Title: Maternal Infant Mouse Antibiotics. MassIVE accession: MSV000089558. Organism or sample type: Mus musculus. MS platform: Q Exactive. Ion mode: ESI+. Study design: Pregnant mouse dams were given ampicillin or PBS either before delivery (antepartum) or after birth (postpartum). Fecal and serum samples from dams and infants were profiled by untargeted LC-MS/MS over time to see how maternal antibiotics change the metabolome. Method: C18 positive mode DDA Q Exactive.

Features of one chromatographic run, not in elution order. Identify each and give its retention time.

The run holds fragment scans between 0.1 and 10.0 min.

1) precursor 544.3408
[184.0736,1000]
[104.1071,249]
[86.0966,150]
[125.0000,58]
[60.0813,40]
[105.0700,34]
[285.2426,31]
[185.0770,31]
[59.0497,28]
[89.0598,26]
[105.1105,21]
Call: LPC 20:4, C28H50NO7P, [M+H]+; lysophosphatidylcholine by its class-specific fragments. Elutes at 4.9 min.
Annotated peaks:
- m/z 184.0736 C5H15NO4P+
- m/z 125.0000 C2H6O4P+
- m/z 104.1071 C5H14NO+
- m/z 86.0966 C5H12N+

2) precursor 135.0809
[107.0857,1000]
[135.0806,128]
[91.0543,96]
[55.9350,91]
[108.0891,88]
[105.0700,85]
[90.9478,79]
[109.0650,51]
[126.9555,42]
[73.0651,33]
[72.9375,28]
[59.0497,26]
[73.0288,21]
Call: Ion formula C9H11O+; adduct and structure open. May be an in-source fragment. Elutes at 4.6 min.
Annotated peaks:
- m/z 135.0806 C9H11O+ (precursor)
- m/z 109.0650 C7H9O+ (C2H2 lost)
- m/z 107.0857 C8H11+ (CO lost)
- m/z 105.0700 C8H9+ (CH2O lost)
- m/z 91.0543 C7H7+ (C2H4O lost)

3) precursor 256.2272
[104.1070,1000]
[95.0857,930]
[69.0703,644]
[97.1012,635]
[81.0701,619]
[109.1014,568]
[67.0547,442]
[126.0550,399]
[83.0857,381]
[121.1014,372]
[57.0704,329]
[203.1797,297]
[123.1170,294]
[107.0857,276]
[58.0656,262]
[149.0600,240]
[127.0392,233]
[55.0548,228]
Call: Ion formula C15H30NO2+; adduct and structure open. Elutes at 4.6 min.
Annotated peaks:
- m/z 203.1797 C15H23+ (2 H2O + NH3 lost)
- m/z 123.1170 C9H15+ (C6H15NO2 lost)
- m/z 121.1014 C9H13+ (C6H17NO2 lost)
- m/z 109.1014 C8H13+ (C7H17NO2 lost)
- m/z 107.0857 C8H11+ (C7H19NO2 lost)
- m/z 97.1012 C7H13+ (C8H17NO2 lost)
- m/z 95.0857 C7H11+ (C8H19NO2 lost)
- m/z 83.0857 C6H11+ (C9H19NO2 lost)
- m/z 81.0701 C6H9+ (C9H21NO2 lost)
- m/z 69.0703 C5H9+ (C10H21NO2 lost)
- m/z 67.0547 C5H7+ (C10H23NO2 lost)
- m/z 57.0704 C4H9+ (C11H21NO2 lost)
- m/z 55.0548 C4H7+

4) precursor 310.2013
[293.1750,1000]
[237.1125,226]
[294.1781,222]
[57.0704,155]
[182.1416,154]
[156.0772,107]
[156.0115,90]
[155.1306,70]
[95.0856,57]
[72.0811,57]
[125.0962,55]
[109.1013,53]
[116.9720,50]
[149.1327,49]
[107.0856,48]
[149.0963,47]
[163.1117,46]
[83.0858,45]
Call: Ion C17H28NO4+, likely [M+NH4]+ of C17H24O4; structure open. Elutes at 4.6 min.
Annotated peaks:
- m/z 293.1750 C17H25O4+ (NH3 lost)
- m/z 237.1125 C13H17O4+ (C4H11N lost)
- m/z 163.1117 C11H15O+ (C6H13NO3 lost)
- m/z 149.1327 C11H17+ (C6H11NO4 lost)
- m/z 149.0963 C10H13O+ (C7H15NO3 lost)
- m/z 125.0962 C8H13O+ (C9H15NO3 lost)
- m/z 109.1013 C8H13+
- m/z 107.0856 C8H11+
- m/z 95.0856 C7H11+
- m/z 83.0858 C6H11+
- m/z 57.0704 C4H9+

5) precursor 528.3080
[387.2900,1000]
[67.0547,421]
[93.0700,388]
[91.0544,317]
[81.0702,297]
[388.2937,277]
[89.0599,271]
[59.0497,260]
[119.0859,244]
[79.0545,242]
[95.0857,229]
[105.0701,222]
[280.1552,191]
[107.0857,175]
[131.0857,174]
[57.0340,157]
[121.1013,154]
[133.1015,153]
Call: lysophosphatidylethanolamine; LPE 22:5; C27H46NO7P; [M+H]+. Elutes at 5.0 min.
Annotated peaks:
- m/z 387.2900 C25H39O3+ (C2H8NO4P lost)
- m/z 280.1552 C15H22NO4+
- m/z 133.1015 C10H13+
- m/z 131.0857 C10H11+
- m/z 121.1013 C9H13+
- m/z 119.0859 C9H11+
- m/z 107.0857 C8H11+
- m/z 105.0701 C8H9+
- m/z 95.0857 C7H11+
- m/z 93.0700 C7H9+
- m/z 91.0544 C7H7+
- m/z 81.0702 C6H9+
- m/z 79.0545 C6H7+
- m/z 67.0547 C5H7+
- m/z 59.0497 C3H7O+
- m/z 57.0340 C3H5O+

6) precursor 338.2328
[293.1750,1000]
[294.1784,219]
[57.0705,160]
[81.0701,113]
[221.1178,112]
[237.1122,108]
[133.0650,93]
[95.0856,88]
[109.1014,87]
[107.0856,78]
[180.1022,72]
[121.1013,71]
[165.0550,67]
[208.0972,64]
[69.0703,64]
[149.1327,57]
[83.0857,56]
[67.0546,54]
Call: Ion formula C19H32NO4+; adduct and structure open. Elutes at 5.1 min.
Annotated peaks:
- m/z 293.1750 C17H25O4+ (C2H7N lost)
- m/z 237.1122 C13H17O4+ (C6H15N lost)
- m/z 221.1178 C13H17O3+ (C6H15NO lost)
- m/z 208.0972 C11H14NO3+ (C8H18O lost)
- m/z 180.1022 C10H14NO2+ (C9H18O2 lost)
- m/z 165.0550 C9H9O3+ (C10H23NO lost)
- m/z 149.1327 C11H17+ (C8H15NO4 lost)
- m/z 133.0650 C9H9O+
- m/z 121.1013 C9H13+
- m/z 109.1014 C8H13+
- m/z 107.0856 C8H11+
- m/z 95.0856 C7H11+
- m/z 83.0857 C6H11+
- m/z 81.0701 C6H9+
- m/z 69.0703 C5H9+
- m/z 67.0546 C5H7+
- m/z 57.0705 C4H9+

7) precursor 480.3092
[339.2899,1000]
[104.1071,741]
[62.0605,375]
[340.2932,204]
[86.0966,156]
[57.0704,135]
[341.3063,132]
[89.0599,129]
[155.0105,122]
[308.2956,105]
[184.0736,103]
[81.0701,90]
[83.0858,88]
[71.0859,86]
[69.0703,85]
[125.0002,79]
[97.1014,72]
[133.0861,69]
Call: Ion formula C23H47NO7P+; adduct and structure open. Class: Glycerophospholipids. Elutes at 5.2 min.
Annotated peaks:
- m/z 341.3063 C21H41O3+ (C2H6NO4P lost)
- m/z 339.2899 C21H39O3+ (C2H8NO4P lost)
- m/z 308.2956 C20H38NO+ (C3H9O6P lost)
- m/z 184.0736 C5H15NO4P+
- m/z 155.0105 C3H8O5P+
- m/z 133.0861 C6H13O3+
- m/z 125.0002 C2H6O4P+
- m/z 104.1071 C5H14NO+
- m/z 97.1014 C7H13+
- m/z 89.0599 C4H9O2+
- m/z 86.0966 C5H12N+
- m/z 83.0858 C6H11+
- m/z 81.0701 C6H9+
- m/z 71.0859 C5H11+
- m/z 69.0703 C5H9+
- m/z 62.0605 C2H8NO+
- m/z 57.0704 C4H9+

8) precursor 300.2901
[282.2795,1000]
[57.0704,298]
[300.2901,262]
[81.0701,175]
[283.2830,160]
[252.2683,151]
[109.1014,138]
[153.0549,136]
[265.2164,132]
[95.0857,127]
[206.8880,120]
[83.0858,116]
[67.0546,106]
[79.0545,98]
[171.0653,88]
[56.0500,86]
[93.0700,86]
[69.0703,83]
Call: Ion formula C18H38NO2+; adduct and structure open. Elutes at 4.7 min.
Annotated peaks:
- m/z 300.2901 C18H38NO2+ (precursor)
- m/z 282.2795 C18H36NO+ (H2O lost)
- m/z 252.2683 C17H34N+ (CH4O2 lost)
- m/z 109.1014 C8H13+ (C10H25NO2 lost)
- m/z 95.0857 C7H11+
- m/z 93.0700 C7H9+
- m/z 83.0858 C6H11+
- m/z 81.0701 C6H9+
- m/z 79.0545 C6H7+
- m/z 69.0703 C5H9+
- m/z 67.0546 C5H7+
- m/z 57.0704 C4H9+
- m/z 56.0500 C3H6N+

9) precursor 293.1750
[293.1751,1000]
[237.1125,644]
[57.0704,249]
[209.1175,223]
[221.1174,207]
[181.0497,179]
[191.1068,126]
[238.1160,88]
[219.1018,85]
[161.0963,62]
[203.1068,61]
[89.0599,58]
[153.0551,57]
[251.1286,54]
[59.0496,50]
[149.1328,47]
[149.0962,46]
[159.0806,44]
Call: Ion C17H25O4+, likely [M+H]+ of C17H24O4; structure open. Elutes at 4.7 min.
Annotated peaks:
- m/z 293.1751 C17H25O4+ (precursor)
- m/z 251.1286 C14H19O4+ (C3H6 lost)
- m/z 237.1125 C13H17O4+ (C4H8 lost)
- m/z 221.1174 C13H17O3+ (C4H8O lost)
- m/z 219.1018 C13H15O3+ (C4H10O lost)
- m/z 209.1175 C12H17O3+ (C5H8O lost)
- m/z 203.1068 C13H15O2+ (C4H10O2 lost)
- m/z 191.1068 C12H15O2+ (C5H10O2 lost)
- m/z 181.0497 C9H9O4+ (C8H16 lost)
- m/z 161.0963 C11H13O+ (C6H12O3 lost)
- m/z 159.0806 C11H11O+ (C6H14O3 lost)
- m/z 153.0551 C8H9O3+ (C9H16O lost)
- m/z 149.1328 C11H17+ (C6H8O4 lost)
- m/z 149.0962 C10H13O+ (C7H12O3 lost)
- m/z 59.0496 C3H7O+
- m/z 57.0704 C4H9+

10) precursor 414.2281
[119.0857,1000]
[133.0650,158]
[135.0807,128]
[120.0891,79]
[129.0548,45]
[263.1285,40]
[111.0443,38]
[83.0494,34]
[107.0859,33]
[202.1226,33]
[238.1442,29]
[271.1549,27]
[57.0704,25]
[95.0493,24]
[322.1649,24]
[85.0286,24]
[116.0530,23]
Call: Ion C24H32NO5+, likely [M+NH4]+ of C24H28O5; structure open. Elutes at 5.3 min.
Annotated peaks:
- m/z 263.1285 C15H19O4+ (C9H13NO lost)
- m/z 135.0807 C9H11O+
- m/z 133.0650 C9H9O+
- m/z 129.0548 C6H9O3+
- m/z 119.0857 C9H11+

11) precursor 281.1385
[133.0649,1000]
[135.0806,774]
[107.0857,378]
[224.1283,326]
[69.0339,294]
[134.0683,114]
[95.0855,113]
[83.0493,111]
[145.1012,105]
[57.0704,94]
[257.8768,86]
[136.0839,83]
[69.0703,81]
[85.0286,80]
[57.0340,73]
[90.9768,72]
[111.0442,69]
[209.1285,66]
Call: Ion formula C15H21O5+; adduct and structure open. Elutes at 4.7 min.
Annotated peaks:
- m/z 145.1012 C11H13+ (C4H8O5 lost)
- m/z 135.0806 C9H11O+ (C6H10O4 lost)
- m/z 133.0649 C9H9O+ (C6H12O4 lost)
- m/z 111.0442 C6H7O2+ (C9H14O3 lost)
- m/z 107.0857 C8H11+ (C7H10O5 lost)
- m/z 95.0855 C7H11+ (C8H10O5 lost)
- m/z 85.0286 C4H5O2+ (C11H16O3 lost)
- m/z 83.0493 C5H7O+ (C10H14O4 lost)
- m/z 69.0703 C5H9+
- m/z 69.0339 C4H5O+
- m/z 57.0704 C4H9+
- m/z 57.0340 C3H5O+

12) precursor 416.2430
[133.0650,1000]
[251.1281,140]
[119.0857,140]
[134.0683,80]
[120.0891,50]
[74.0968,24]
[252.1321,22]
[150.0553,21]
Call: Ion C24H34NO5+, likely [M+NH4]+ of C24H30O5; structure open. Elutes at 5.2 min.
Annotated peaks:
- m/z 251.1281 C14H19O4+ (C10H15NO lost)
- m/z 133.0650 C9H9O+
- m/z 119.0857 C9H11+

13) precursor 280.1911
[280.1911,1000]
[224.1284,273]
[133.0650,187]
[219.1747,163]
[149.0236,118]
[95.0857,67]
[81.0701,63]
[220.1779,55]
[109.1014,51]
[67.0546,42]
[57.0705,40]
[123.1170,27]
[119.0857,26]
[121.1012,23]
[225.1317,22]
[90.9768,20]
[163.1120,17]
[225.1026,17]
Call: Ion formula C16H26NO3+; adduct and structure open. Elutes at 5.0 min.
Annotated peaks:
- m/z 280.1911 C16H26NO3+ (precursor)
- m/z 224.1284 C12H18NO3+ (C4H8 lost)
- m/z 219.1747 C15H23O+ (CH3NO2 lost)
- m/z 163.1120 C11H15O+ (C5H11NO2 lost)
- m/z 149.0236 C8H5O3+ (C8H21N lost)
- m/z 133.0650 C9H9O+ (C7H17NO2 lost)
- m/z 123.1170 C9H15+ (C7H11NO3 lost)
- m/z 121.1012 C9H13+ (C7H13NO3 lost)
- m/z 119.0857 C9H11+ (C7H15NO3 lost)
- m/z 109.1014 C8H13+ (C8H13NO3 lost)
- m/z 95.0857 C7H11+ (C9H15NO3 lost)
- m/z 81.0701 C6H9+ (C10H17NO3 lost)
- m/z 67.0546 C5H7+
- m/z 57.0705 C4H9+

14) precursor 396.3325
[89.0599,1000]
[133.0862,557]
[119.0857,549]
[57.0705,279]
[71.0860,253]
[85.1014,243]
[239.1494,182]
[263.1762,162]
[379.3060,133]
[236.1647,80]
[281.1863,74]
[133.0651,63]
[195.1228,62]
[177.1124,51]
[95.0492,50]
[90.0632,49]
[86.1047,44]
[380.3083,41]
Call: Ion C20H46NO6+, likely [M+NH4]+ of C20H42O6; structure open. Class: Organooxygen compounds. Elutes at 5.2 min.
Annotated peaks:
- m/z 379.3060 C20H43O6+ (NH3 lost)
- m/z 239.1494 C10H23O6+ (C10H23N lost)
- m/z 195.1228 C8H19O5+
- m/z 177.1124 C8H17O4+
- m/z 133.0862 C6H13O3+
- m/z 133.0651 C9H9O+
- m/z 119.0857 C9H11+
- m/z 95.0492 C6H7O+
- m/z 89.0599 C4H9O2+
- m/z 85.1014 C6H13+
- m/z 71.0860 C5H11+
- m/z 57.0705 C4H9+
Structure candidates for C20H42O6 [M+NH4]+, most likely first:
- 2-[2-[2-[2-(2-decoxyethoxy)ethoxy]ethoxy]ethoxy]ethanol, CCCCCCCCCCOCCOCCOCCOCCOCCO, p=52%
- CCCCC(C)CCCCOCCOCCOCCOCCOCCO, p=6%
- CCCCCCC(C)CCOCCOCCOCCOCCOCCO, p=5%
- CC(C)CCCCCCCOCCOCCOCCOCCOCCO, p=4%
- CCCCCC(C)CCCOCCOCCOCCOCCOCCO, p=4%
- none of these, p=29%

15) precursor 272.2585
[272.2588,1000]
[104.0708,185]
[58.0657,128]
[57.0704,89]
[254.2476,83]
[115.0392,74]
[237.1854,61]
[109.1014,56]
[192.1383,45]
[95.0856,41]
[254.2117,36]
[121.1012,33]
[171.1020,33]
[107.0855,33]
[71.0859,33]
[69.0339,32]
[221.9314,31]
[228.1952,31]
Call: Ion formula C16H34NO2+; adduct and structure open. Elutes at 4.2 min.
Annotated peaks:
- m/z 272.2588 C16H34NO2+ (precursor)
- m/z 254.2476 C16H32NO+ (H2O lost)
- m/z 228.1952 C13H26NO2+ (C3H8 lost)
- m/z 121.1012 C9H13+ (C7H21NO2 lost)
- m/z 109.1014 C8H13+ (C8H21NO2 lost)
- m/z 107.0855 C8H11+ (C8H23NO2 lost)
- m/z 104.0708 C4H10NO2+ (C12H24 lost)
- m/z 95.0856 C7H11+ (C9H23NO2 lost)
- m/z 71.0859 C5H11+
- m/z 69.0339 C4H5O+
- m/z 58.0657 C3H8N+
- m/z 57.0704 C4H9+
Structure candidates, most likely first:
- 2-(Dodecyldimethylammonio)acetate, CCCCCCCCCCCC[N+](C)(C)CC(=O)[O-] as [M+H]+, p=25%
- Dodecyl methacrylate, C=C(C)C(=O)OCCCCCCCCCCCC as [M+NH4]+, p=3%
- none of these, p=72%

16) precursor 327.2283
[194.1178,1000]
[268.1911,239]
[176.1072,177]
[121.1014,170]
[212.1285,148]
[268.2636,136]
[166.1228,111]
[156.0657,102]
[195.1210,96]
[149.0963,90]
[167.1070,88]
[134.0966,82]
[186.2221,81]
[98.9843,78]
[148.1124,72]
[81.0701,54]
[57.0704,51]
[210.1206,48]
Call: Ion C17H31N2O4+, likely [M+NH4]+ of C17H27NO4; structure open. Elutes at 4.6 min.
Annotated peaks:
- m/z 268.1911 C15H26NO3+ (C2H5NO lost)
- m/z 212.1285 C11H18NO3+ (C6H13NO lost)
- m/z 194.1178 C11H16NO2+ (C6H15NO2 lost)
- m/z 186.2221 C12H28N+ (C5H3NO4 lost)
- m/z 176.1072 C11H14NO+ (C6H17NO3 lost)
- m/z 167.1070 C10H15O2+ (C7H16N2O2 lost)
- m/z 166.1228 C10H16NO+ (C7H15NO3 lost)
- m/z 156.0657 C7H10NO3+ (C10H21NO lost)
- m/z 149.0963 C10H13O+ (C7H18N2O3 lost)
- m/z 148.1124 C10H14N+ (C7H17NO4 lost)
- m/z 134.0966 C9H12N+ (C8H19NO4 lost)
- m/z 121.1014 C9H13+
- m/z 81.0701 C6H9+
- m/z 57.0704 C4H9+

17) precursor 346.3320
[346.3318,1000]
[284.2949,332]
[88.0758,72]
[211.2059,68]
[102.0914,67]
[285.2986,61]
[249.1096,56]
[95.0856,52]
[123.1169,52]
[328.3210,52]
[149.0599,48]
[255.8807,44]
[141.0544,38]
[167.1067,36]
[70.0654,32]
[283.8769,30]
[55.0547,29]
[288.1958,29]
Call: Best ion formula, uncertain: C20H44NO3+. Elutes at 4.6 min.
Annotated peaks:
- m/z 346.3318 C20H44NO3+ (precursor)
- m/z 328.3210 C20H42NO2+ (H2O lost)
- m/z 284.2949 C18H38NO+ (C2H6O2 lost)
- m/z 123.1169 C9H15+
- m/z 102.0914 C5H12NO+
- m/z 95.0856 C7H11+
- m/z 88.0758 C4H10NO+
- m/z 70.0654 C4H8N+
- m/z 55.0547 C4H7+

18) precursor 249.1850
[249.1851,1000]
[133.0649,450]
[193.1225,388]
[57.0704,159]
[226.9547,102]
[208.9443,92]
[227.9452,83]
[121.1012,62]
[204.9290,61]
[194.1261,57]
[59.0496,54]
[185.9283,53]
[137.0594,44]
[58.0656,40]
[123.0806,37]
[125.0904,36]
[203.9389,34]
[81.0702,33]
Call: Ion C16H25O2+, likely [M+H]+ of C16H24O2; structure open. Elutes at 4.7 min.
Annotated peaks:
- m/z 249.1851 C16H25O2+ (precursor)
- m/z 193.1225 C12H17O2+ (C4H8 lost)
- m/z 137.0594 C8H9O2+ (C8H16 lost)
- m/z 133.0649 C9H9O+ (C7H16O lost)
- m/z 123.0806 C8H11O+ (C8H14O lost)
- m/z 121.1012 C9H13+ (C7H12O2 lost)
- m/z 81.0702 C6H9+ (C10H16O2 lost)
- m/z 59.0496 C3H7O+ (C13H18O lost)
- m/z 57.0704 C4H9+ (C12H16O2 lost)
Structure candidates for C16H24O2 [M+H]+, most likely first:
- 3',5'-Bis(tert-butyl)-4'-hydroxyacetophenone, CC(=O)c1cc(C(C)(C)C)c(O)c(C(C)(C)C)c1, p=17%
- 1-(3,5-dibutyl-4-hydroxyphenyl)ethanone, CCCCc1cc(C(C)=O)cc(CCCC)c1O, p=5%
- none of these, p=78%

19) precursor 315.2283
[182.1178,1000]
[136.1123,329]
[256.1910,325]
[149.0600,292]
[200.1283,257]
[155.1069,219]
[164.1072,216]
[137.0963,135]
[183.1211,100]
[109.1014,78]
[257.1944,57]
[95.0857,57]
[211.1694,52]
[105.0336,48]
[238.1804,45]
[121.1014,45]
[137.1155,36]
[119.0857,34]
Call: Ion formula C16H31N2O4+; adduct and structure open. Elutes at 4.9 min.
Annotated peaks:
- m/z 256.1910 C14H26NO3+ (C2H5NO lost)
- m/z 238.1804 C14H24NO2+ (C2H7NO2 lost)
- m/z 211.1694 C13H23O2+ (C3H8N2O2 lost)
- m/z 200.1283 C10H18NO3+ (C6H13NO lost)
- m/z 182.1178 C10H16NO2+ (C6H15NO2 lost)
- m/z 164.1072 C10H14NO+ (C6H17NO3 lost)
- m/z 155.1069 C9H15O2+ (C7H16N2O2 lost)
- m/z 149.0600 C9H9O2+ (C7H22N2O2 lost)
- m/z 137.0963 C9H13O+ (C7H18N2O3 lost)
- m/z 136.1123 C9H14N+ (C7H17NO4 lost)
- m/z 121.1014 C9H13+ (C7H18N2O4 lost)
- m/z 109.1014 C8H13+
- m/z 105.0336 C7H5O+
- m/z 95.0857 C7H11+

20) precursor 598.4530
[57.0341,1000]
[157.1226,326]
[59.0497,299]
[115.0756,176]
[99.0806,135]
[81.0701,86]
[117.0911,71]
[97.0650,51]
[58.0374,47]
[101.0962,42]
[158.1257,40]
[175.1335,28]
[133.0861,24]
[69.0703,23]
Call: Ion C30H64NO10+, likely [M+NH4]+ of C30H60O10; structure open. Class: Organooxygen compounds. Elutes at 5.1 min.
Annotated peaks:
- m/z 157.1226 C9H17O2+
- m/z 117.0911 C6H13O2+
- m/z 115.0756 C6H11O2+
- m/z 101.0962 C6H13O+
- m/z 99.0806 C6H11O+
- m/z 97.0650 C6H9O+
- m/z 81.0701 C6H9+
- m/z 59.0497 C3H7O+
- m/z 57.0341 C3H5O+
Structure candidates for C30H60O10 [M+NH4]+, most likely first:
- C=CCOCC(C)OCC(C)OCC(C)OCC(C)OCC(C)OCC(C)OCC(C)OCC(C)OCC(C)O (in silico), p=18%
- C=CCOC(C)COC(C)COC(C)COC(C)COC(C)COC(C)COC(C)COC(C)COC(C)CO (in silico), p=5%
- none of these, p=77%

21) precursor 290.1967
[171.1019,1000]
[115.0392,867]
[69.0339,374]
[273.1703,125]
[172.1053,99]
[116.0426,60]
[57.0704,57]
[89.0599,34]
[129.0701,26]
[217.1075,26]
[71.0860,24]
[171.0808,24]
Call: Ion formula C14H28NO5+; adduct and structure open. Elutes at 4.9 min.
Annotated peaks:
- m/z 273.1703 C14H25O5+ (NH3 lost)
- m/z 171.1019 C9H15O3+ (C5H13NO2 lost)
- m/z 115.0392 C5H7O3+ (C9H21NO2 lost)
- m/z 69.0339 C4H5O+
- m/z 57.0704 C4H9+

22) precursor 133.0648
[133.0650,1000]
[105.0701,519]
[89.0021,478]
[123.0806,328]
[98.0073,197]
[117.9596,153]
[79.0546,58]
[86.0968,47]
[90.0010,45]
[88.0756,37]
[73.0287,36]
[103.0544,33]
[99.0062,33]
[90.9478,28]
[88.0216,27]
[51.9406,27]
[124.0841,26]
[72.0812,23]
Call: Ion formula C9H9O+; adduct and structure open. Class: Benzene and substituted derivatives. Elutes at 5.2 min.
Annotated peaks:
- m/z 133.0650 C9H9O+ (precursor)
- m/z 105.0701 C8H9+ (CO lost)
- m/z 103.0544 C8H7+ (CH2O lost)
- m/z 79.0546 C6H7+ (C3H2O lost)

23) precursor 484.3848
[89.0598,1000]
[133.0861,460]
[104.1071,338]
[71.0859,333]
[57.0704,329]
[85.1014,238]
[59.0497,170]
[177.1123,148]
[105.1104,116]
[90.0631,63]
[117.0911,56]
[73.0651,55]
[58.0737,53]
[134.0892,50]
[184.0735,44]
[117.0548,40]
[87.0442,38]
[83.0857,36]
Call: Ion formula C24H54NO8+; adduct and structure open. Class: Organooxygen compounds. Elutes at 5.2 min.
Annotated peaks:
- m/z 177.1123 C8H17O4+
- m/z 133.0861 C6H13O3+
- m/z 117.0911 C6H13O2+
- m/z 89.0598 C4H9O2+
- m/z 85.1014 C6H13+
- m/z 73.0651 C4H9O+
- m/z 71.0859 C5H11+
- m/z 59.0497 C3H7O+
- m/z 57.0704 C4H9+

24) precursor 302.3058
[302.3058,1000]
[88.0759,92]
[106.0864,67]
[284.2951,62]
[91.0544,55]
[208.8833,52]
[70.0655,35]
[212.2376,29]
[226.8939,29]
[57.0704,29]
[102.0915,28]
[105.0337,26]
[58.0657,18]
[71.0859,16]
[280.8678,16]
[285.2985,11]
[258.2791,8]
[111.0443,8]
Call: Ion formula C18H40NO2+; adduct and structure open. Class: Fatty Acyls. Elutes at 4.5 min.
Annotated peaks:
- m/z 302.3058 C18H40NO2+ (precursor)
- m/z 284.2951 C18H38NO+ (H2O lost)
- m/z 258.2791 C16H36NO+ (C2H4O lost)
- m/z 212.2376 C14H30N+ (C4H10O2 lost)
- m/z 71.0859 C5H11+
- m/z 57.0704 C4H9+

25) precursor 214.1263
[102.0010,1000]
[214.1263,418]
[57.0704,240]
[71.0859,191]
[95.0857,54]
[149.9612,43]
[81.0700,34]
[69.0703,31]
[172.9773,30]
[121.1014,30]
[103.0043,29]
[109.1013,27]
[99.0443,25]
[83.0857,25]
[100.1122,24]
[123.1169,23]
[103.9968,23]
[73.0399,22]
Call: C11H19NOS, seen as [M+H]+; assigned to Octhilinone, CCCCCCCCn1sccc1=O. Elutes at 4.4 min.
Annotated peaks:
- m/z 214.1263 C11H20NOS+ (precursor)
- m/z 102.0010 C3H4NOS+ (C8H16 lost)
- m/z 95.0857 C7H11+ (C4H9NOS lost)
- m/z 71.0859 C5H11+ (C6H9NOS lost)
- m/z 57.0704 C4H9+ (C7H11NOS lost)
Structure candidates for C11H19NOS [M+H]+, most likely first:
- Octhilinone, CCCCCCCCn1sccc1=O, p=93%
- none of these, p=7%
